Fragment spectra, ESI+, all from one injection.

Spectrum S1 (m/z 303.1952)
95.0860 200 C7H11+
121.1015 187 C9H13+ (C10H14O3 lost)
133.1010 180 C10H13+ (C9H14O3 lost)
137.0594 200 C8H9O2+ (C11H18O lost)
149.0963 193 C10H13O+ (C9H14O2 lost)
161.0961 242 C11H13O+ (C8H14O2 lost)
257.1525 191
257.1895 382 C18H25O+ (CH2O2 lost)
285.1842 244
303.1951 999 C19H27O3+ precursor
ID: Ion formula C19H27O3+; adduct and structure open. Elutes at 3.9 min.

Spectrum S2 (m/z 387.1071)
130.0414 170 C9H6O+•
131.0492 445 C9H7O+
145.0650 183 C10H9O+
147.0438 129 C9H7O2+
150.0676 117 C9H10O2+•
161.0595 188 C10H9O2+
162.0674 999 C10H10O2+•
207.0287 205 C10H7O5+ (C10H12O3 lost)
337.0704 619 C19H13O6+ (CH6O2 lost)
387.1022 109
ID: Neutral formula C20H18O8 ([M+H]+); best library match Cleomiscosin A, SMILES COc1cc(C2Oc3c(OC)cc4ccc(=O)oc4c3OC2CO)ccc1O. Elutes at 3.9 min.

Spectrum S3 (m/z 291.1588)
81.0705 141 C6H9+
147.1167 164 C11H15+ (C6H8O4 lost)
175.1116 140 C12H15O+ (C5H8O3 lost)
199.1480 151 C15H19+ (C2H4O4 lost)
209.1327 140 C16H17+ (CH6O4 lost)
227.1433 460 C16H19O+ (CH2O2 + H2O lost)
245.1531 552 C16H21O2+ (CH2O2 lost)
249.1093 215
273.1844 174
291.1584 999 C17H23O4+ precursor
ID: C17H23O4+; most likely C17H22O4 as [M+H]+. No structure assigned. Elutes at 3.9 min.

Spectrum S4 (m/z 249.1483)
105.0337 32 C7H5O+ (C8H16O2 lost)
143.0855 54 C11H11+ (C4H10O3 lost)
157.1011 24 C12H13+ (C3H8O3 lost)
159.0805 23 C11H11O+ (C4H10O2 lost)
171.0808 59 C12H11O+ (C3H10O2 lost)
203.1429 21 C14H19O+ (CH2O2 lost)
213.1274 40 C15H17O+ (2 H2O lost)
231.1380 277 C15H19O2+ (H2O lost)
232.1407 24
249.1481 999 C15H21O3+ precursor
ID: C15H21O3+; most likely C15H20O3 as [M+H]+. No structure assigned. Elutes at 4.0 min.
Possible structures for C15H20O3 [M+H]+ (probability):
  parthenolide, C=C1C(=O)OC2C1CCC(C)=CCCC1(C)OC21: 0.15
  CC1(C)C2CC=C3C(=O)OC(O)C4CCC1C34C2: 0.03
  something else: 0.82

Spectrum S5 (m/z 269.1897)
81.0704 120 C6H9+ (C13H16O lost)
85.0654 188 C5H9O+ (C14H16 lost)
95.0860 523 C7H11+ (C12H14O lost)
131.0856 181 C10H11+ (C9H14O lost)
169.1008 137 C13H13+ (C6H12O lost)
211.1483 243 C16H19+ (C3H6O lost)
225.1635 272 C17H21+ (C2H4O lost)
227.1788 166
251.1794 184 C19H23+ (H2O lost)
269.1898 999 C19H25O+ precursor
ID: Ion formula C19H25O+; adduct and structure open. Elutes at 4.0 min.

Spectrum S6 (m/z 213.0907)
56.9655 125
91.0546 180 C7H7+ (C7H6O2 lost)
107.0494 147 C7H7O+ (C7H6O lost)
119.0493 429 C8H7O+ (C6H6O lost)
137.0600 180 C8H9O2+ (C6H4 lost)
157.1012 258 C12H13+ (C2O2 lost)
167.0850 166 C13H11+ (CH2O2 lost)
185.0962 147 C13H13O+ (CO lost)
195.0809 177 C14H11O+ (H2O lost)
213.0914 999 C14H13O2+ precursor
ID: Ion formula C14H13O2+; adduct and structure open. Elutes at 4.0 min.

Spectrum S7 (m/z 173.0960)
91.0543 103 C7H7+ (C5H6O lost)
105.0700 70 C8H9+ (C4H4O lost)
115.0543 192 C9H7+ (C3H6O lost)
117.0702 364 C9H9+ (C3H4O lost)
122.0194 233
131.0855 553 C10H11+ (C2H2O lost)
145.0647 310 C10H9O+ (C2H4 lost)
145.1010 489 C11H13+ (CO lost)
150.0139 251
173.0959 999 C12H13O+ precursor
ID: Ion formula C12H13O+; adduct and structure open. Elutes at 4.0 min.

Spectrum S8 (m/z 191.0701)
103.0545 459 C8H7+ (C3H4O3 lost)
118.0418 149 C8H6O+•
131.0492 621 C9H7O+ (C2H4O2 lost)
131.0855 219
145.1010 194
148.0516 339 C9H8O2+•
163.0753 561 C10H11O2+ (CO lost)
163.1119 131
176.0468 210 C10H8O3+•
191.0701 999 C11H11O3+ precursor
ID: Ion formula C11H11O3+; adduct and structure open. Elutes at 4.1 min.

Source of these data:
Acquired on: Q Exactive
Sample: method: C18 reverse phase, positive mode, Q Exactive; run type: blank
Study: ONR Primary - Stool and Plasma
Tags: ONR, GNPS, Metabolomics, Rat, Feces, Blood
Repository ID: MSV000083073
